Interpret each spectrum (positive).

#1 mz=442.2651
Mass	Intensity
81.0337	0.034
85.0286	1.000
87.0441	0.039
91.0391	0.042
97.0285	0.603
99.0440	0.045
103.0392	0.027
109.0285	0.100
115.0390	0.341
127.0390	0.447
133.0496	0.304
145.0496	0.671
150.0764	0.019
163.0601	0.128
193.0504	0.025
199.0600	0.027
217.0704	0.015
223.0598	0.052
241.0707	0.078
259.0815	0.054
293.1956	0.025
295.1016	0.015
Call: Fragment formulas: 145.0496 C6H9O4+, 127.0390 C6H7O3+, 97.0285 C5H5O2+, 85.0286 C4H5O2+. [M+NH4]+ of 2-octoxy-6-[[(2S,3R,4S,5R)-3,4,5-trihydroxyoxan-2-yl]oxymethyl]oxane-3,4,5-triol (C19H36O10); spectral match. CCCCCCCCOC1OC(COC2OCC(O)C(O)C2O)C(O)C(O)C1O Isomers are not excluded. Class: Lipids and lipid-like molecules / Fatty Acyls. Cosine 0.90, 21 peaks. RT 3.1 min.

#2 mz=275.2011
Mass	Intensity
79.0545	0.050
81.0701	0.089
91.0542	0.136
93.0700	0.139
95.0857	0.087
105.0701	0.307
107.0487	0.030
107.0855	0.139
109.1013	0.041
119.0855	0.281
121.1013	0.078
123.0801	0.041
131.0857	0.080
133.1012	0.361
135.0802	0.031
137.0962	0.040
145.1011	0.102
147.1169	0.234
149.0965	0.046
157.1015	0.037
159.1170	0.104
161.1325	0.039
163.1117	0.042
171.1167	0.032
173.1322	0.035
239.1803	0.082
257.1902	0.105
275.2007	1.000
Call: Fragment formulas: 147.1169 C11H15+, 133.1012 C10H13+, 119.0855 C9H11+, 105.0701 C8H9+. Composition C18H27O2+; not identified further. Likely class: Fatty Acyls. Confidence 1.00. RT 3.5 min.

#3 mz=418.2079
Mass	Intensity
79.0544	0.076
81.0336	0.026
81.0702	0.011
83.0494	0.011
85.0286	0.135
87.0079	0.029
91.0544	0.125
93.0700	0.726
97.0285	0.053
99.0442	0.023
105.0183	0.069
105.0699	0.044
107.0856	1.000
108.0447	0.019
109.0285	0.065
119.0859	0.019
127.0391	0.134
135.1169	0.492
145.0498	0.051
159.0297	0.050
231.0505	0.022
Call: Fragments: 135.1169 C10H15+, 107.0856 C8H11+, 93.0700 C7H9+. C19H32NO9+; most likely C19H28O9 as [M+NH4]+. No structure assigned. Likely class: Prenol lipids. Confidence 0.99. RT 3.5 min.

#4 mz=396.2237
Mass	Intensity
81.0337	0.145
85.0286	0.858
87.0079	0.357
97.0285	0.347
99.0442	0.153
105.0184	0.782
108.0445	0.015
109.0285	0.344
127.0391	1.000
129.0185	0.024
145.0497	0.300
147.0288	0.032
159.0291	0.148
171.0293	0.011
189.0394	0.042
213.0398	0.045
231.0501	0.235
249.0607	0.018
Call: Main product ions: 127.0391 C6H7O3+, 105.0184 C3H5O4+, 85.0286 C4H5O2+. C17H34NO9+; most likely C17H30O9 as [M+NH4]+. No structure assigned. Likely class: Fatty Acyls. Confidence 1.00. RT 3.6 min.
Chance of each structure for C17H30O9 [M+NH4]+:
  CCCCCCCCOC1OC(COC(=O)CC(=O)O)C(O)C(O)C1O (in silico), p=0.17
  other, p=0.83

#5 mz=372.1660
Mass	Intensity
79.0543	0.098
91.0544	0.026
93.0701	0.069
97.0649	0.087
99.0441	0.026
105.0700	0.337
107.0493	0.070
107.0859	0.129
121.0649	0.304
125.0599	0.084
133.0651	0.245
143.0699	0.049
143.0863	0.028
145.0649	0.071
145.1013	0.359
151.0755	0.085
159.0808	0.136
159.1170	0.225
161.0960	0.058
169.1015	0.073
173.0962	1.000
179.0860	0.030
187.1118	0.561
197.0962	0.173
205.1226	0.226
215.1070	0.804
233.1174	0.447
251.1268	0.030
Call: Main product ions: 233.1174 C14H17O3+, 215.1070 C14H15O2+, 187.1118 C13H15O+, 173.0962 C12H13O+, 145.1013 C11H13+, 105.0700 C8H9+. C17H26NO8+; most likely C17H22O8 as [M+NH4]+. No structure assigned. Confidence 0.97. RT 3.3 min.

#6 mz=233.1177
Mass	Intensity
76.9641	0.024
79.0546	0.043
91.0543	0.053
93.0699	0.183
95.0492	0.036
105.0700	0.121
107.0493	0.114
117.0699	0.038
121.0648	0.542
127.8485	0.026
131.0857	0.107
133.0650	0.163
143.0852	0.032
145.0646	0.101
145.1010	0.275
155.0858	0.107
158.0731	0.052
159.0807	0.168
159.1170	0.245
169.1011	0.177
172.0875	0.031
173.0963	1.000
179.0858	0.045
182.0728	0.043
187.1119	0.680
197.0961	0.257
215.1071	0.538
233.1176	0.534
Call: Fragments: 187.1119 C13H15O+, 173.0963 C12H13O+, 121.0648 C8H9O+. Composition C14H17O3+; not identified further. May be an in-source fragment. Confidence 1.00. RT 3.4 min.

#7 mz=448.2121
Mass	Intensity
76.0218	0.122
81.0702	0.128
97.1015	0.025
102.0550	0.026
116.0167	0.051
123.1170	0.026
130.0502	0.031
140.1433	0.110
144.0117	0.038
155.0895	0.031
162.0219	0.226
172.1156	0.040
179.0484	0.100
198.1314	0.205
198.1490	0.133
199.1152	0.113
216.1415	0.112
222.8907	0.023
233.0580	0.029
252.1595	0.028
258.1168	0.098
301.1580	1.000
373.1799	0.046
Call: Fragment formulas: 301.1580 C14H25N2O3S+, 198.1490 C11H20NO2+, 198.1314 C11H20NS+, 162.0219 C5H8NO3S+. C19H34N3O7S+; most likely C19H33N3O7S as [M+H]+. No structure assigned. Likely class: Carboxylic acids and derivatives. Confidence 0.94. RT 3.0 min.
Chance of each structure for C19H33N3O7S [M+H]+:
  CCCCCCC(CC=O)SCC(NC(=O)CCC(N)C(=O)O)C(=O)NCC(=O)O, p=0.42
  CCCCCCCC(C=O)SCC(NC(=O)CCC(N)C(=O)O)C(=O)NCC(=O)O (in silico), p=0.04
  other, p=0.54

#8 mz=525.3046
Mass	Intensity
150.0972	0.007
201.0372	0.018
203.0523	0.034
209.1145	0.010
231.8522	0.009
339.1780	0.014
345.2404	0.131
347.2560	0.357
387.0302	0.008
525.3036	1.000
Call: Fragment formulas: 347.2560 C20H36NaO3+, 345.2404 C20H34NaO3+, 203.0523 C6H12NaO6+. C26H46NaO9+; most likely C26H46O9 as [M+Na]+. No structure assigned. Confidence 0.97. RT 3.0 min.

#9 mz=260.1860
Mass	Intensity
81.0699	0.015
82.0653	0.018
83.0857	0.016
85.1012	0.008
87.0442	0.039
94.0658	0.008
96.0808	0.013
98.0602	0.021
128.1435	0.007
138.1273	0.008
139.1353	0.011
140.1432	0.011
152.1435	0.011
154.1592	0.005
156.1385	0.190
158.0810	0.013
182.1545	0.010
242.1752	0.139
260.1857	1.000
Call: Fragments: 242.1752 C13H24NO3+, 156.1385 C9H18NO+, 98.0602 C5H8NO+, 87.0442 C4H7O2+. Composition C13H26NO4+; not identified further. Confidence 1.00. RT 3.2 min.

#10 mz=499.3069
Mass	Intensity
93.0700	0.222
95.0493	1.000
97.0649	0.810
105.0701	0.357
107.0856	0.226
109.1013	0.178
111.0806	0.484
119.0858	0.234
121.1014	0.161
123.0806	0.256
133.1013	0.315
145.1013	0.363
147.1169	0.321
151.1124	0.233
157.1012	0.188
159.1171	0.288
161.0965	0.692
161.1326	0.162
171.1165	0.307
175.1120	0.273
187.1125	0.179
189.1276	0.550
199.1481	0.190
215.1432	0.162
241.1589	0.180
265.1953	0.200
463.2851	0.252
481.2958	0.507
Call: Main product ions: 481.2958 C30H41O5+, 189.1276 C13H17O+, 161.0965 C11H13O+, 111.0806 C7H11O+, 97.0649 C6H9O+, 95.0493 C6H7O+. Composition C30H43O6+; not identified further. Likely class: Steroids and steroid derivatives. Confidence 1.00. RT 3.7 min.

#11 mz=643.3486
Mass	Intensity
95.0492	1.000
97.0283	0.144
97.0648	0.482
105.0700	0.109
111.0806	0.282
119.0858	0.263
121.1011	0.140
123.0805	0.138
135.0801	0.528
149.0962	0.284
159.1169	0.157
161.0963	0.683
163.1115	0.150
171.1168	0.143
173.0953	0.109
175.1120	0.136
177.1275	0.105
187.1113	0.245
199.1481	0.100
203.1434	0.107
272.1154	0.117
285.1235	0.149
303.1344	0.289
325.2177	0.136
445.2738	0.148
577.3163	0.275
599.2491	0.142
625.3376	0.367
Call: Assigned ions: 161.0963 C11H13O+, 135.0801 C9H11O+, 95.0492 C6H7O+. C36H51O10+; most likely C36H50O10 as [M+H]+. No structure assigned. Likely class: Steroids and steroid derivatives. Confidence 0.72. RT 3.5 min.

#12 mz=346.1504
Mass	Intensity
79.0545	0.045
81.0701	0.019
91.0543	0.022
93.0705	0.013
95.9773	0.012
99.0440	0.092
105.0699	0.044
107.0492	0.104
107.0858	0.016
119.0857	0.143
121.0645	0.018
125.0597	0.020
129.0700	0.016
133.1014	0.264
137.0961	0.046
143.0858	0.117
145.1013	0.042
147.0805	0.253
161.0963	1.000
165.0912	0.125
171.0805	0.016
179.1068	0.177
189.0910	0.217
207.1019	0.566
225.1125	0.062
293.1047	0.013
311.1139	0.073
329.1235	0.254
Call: Peaks explained: 207.1019 C12H15O3+, 161.0963 C11H13O+, 133.1014 C10H13+. C15H24NO8+; most likely C15H20O8 as [M+NH4]+. No structure assigned. Confidence 0.95. RT 3.0 min.

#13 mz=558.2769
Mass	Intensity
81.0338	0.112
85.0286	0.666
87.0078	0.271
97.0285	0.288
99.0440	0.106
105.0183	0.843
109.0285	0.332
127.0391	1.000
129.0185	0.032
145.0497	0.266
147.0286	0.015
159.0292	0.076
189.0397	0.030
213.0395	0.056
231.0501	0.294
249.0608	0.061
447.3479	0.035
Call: Fragments: 127.0391 C6H7O3+, 105.0183 C3H5O4+. C23H44NO14+; most likely C23H40O14 as [M+NH4]+. No structure assigned. Confidence 0.98. RT 3.2 min.

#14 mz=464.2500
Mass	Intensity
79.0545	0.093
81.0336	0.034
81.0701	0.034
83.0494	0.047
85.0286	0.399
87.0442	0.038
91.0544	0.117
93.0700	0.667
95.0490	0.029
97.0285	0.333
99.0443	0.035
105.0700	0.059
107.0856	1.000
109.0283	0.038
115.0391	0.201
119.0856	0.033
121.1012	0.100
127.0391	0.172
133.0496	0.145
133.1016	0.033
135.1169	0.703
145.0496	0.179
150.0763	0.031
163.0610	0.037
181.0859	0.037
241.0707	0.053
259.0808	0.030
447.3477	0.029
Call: Fragment formulas: 135.1169 C10H15+, 115.0391 C5H7O3+, 107.0856 C8H11+, 97.0285 C5H5O2+, 93.0700 C7H9+, 85.0286 C4H5O2+. Level 3: C21H34O10 | [M+NH4]+ | CC1(C)C2CC=C(COC3OC(COC4OCC(O)(CO)C4O)C(O)C(O)C3O)C1C2 or isomer The isomer [(1S,5R)-6,6-Dimethylbicyclo[3.1.1]hept-2-en-2-yl]methyl 6-O-alpha-L-arabinopyranosyl-beta-D-glucopyranoside (CC1(C)C2CC=C(COC3OC(COC4OCC(O)C(O)C4O)C(O)C(O)C3O)C1C2) fits about as well. Class: Lipids and lipid-like molecules > Prenol lipids. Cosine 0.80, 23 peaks. RT 3.0 min.

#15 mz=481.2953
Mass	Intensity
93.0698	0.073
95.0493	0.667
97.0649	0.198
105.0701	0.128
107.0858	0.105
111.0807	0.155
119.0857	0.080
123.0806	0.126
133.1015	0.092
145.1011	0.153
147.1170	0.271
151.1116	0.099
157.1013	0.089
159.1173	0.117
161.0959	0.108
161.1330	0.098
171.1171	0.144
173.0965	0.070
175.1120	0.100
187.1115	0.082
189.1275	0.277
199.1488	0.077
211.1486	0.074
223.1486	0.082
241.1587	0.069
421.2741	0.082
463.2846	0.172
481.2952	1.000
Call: Peaks explained: 189.1275 C13H17O+, 95.0493 C6H7O+. Composition C30H41O5+; not identified further. Likely class: Steroids and steroid derivatives. Confidence 1.00. RT 3.7 min.

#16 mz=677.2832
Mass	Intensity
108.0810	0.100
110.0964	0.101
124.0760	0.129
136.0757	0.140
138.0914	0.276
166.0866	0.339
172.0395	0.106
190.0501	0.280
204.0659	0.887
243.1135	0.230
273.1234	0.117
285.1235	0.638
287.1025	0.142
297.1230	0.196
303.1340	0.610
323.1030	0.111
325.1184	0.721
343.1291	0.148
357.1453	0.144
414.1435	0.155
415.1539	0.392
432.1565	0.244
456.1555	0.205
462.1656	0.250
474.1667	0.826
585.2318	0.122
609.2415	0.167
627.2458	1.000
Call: C35H41N4O10+; most likely C35H40N4O10 as [M+H]+. No structure assigned. Likely class: Tetrapyrroles and derivatives. Confidence 0.99. RT 3.1 min.

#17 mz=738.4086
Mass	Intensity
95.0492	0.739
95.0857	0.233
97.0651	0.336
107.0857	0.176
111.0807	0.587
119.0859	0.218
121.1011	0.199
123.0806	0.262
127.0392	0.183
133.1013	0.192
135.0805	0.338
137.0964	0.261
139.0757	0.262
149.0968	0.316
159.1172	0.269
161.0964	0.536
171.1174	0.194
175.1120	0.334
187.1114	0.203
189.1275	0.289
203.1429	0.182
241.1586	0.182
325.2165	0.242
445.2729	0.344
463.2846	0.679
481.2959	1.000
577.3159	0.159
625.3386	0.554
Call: Fragments: 481.2959 C30H41O5+, 95.0492 C6H7O+. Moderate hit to Cucurbitacin B 2-O-beta-D-glucoside, CC(=O)OC(C)(C)C=CC(=O)C(C)(O)C1C(O)CC2(C)C3CC=C4C(CC(OC5OC(CO)C(O)C(O)C5O)C(=O)C4(C)C)C3(C)C(=O)CC12C; C38H56O13 as [M+NH4]+. The formula is firmer than the structure. Class: Lipids and lipid-like molecules > Steroids and steroid derivatives. RT 3.4 min.

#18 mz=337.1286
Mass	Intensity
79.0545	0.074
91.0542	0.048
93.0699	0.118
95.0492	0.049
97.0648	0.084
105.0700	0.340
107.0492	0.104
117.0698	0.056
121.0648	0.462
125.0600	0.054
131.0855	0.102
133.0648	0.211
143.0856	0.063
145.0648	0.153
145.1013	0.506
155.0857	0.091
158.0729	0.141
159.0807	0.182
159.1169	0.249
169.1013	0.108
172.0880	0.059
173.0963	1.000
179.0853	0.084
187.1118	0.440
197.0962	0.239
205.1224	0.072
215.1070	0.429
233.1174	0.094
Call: Fragments: 173.0963 C12H13O+, 145.1013 C11H13+. Composition C17H21O7+; not identified further. Confidence 1.00. RT 3.4 min.

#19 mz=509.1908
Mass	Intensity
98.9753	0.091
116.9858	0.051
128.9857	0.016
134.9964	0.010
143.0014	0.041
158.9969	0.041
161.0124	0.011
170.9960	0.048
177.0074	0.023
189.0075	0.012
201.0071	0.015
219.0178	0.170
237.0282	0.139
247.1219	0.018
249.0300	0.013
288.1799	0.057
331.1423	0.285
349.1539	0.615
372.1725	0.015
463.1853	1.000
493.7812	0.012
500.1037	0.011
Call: Not annotated. RT 3.1 min.

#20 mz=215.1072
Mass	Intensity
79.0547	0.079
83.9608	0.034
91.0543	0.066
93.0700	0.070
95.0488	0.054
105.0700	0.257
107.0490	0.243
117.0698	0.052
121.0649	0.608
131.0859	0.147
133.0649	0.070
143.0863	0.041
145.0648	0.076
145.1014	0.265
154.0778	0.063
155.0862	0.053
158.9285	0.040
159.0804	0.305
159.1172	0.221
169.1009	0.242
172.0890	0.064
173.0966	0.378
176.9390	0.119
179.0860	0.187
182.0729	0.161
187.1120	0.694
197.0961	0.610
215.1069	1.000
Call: Assigned ions: 197.0961 C14H13O+, 187.1120 C13H15O+, 173.0966 C12H13O+, 121.0649 C8H9O+. Composition C14H15O2+; not identified further. May be an in-source fragment. Confidence 1.00. RT 3.4 min.

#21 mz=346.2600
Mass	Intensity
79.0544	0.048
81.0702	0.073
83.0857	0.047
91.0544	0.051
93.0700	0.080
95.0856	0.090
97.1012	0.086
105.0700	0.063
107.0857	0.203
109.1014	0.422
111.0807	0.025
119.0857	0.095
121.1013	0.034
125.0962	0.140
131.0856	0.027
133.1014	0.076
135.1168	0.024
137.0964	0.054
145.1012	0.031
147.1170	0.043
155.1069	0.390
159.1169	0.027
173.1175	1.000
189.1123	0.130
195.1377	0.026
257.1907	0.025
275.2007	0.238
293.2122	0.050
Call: Fragments: 275.2007 C18H27O2+, 173.1175 C9H17O3+, 155.1069 C9H15O2+, 125.0962 C8H13O+, 109.1014 C8H13+, 107.0857 C8H11+. C18H36NO5+; most likely C18H32O5 as [M+NH4]+. No structure assigned. Likely class: Fatty Acyls. Confidence 0.97. RT 3.5 min.

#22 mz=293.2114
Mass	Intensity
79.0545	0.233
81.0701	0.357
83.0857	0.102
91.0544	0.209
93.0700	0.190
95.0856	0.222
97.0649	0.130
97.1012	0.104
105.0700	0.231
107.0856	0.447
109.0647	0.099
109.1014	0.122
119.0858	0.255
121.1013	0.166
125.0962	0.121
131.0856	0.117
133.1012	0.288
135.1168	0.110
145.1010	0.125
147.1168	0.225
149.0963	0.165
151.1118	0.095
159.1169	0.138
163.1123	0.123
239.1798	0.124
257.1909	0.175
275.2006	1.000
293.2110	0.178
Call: Peaks explained: 275.2006 C18H27O2+, 107.0856 C8H11+. Composition C18H29O3+; not identified further. Likely class: Fatty Acyls. Confidence 1.00. RT 3.6 min.

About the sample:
Organism or sample type: Cucumis melo
MS platform: Q Exactive
This injection: treatment: Pseudomonas 1606 and 3610 together; material: stem 1
Data set: bacterized plants
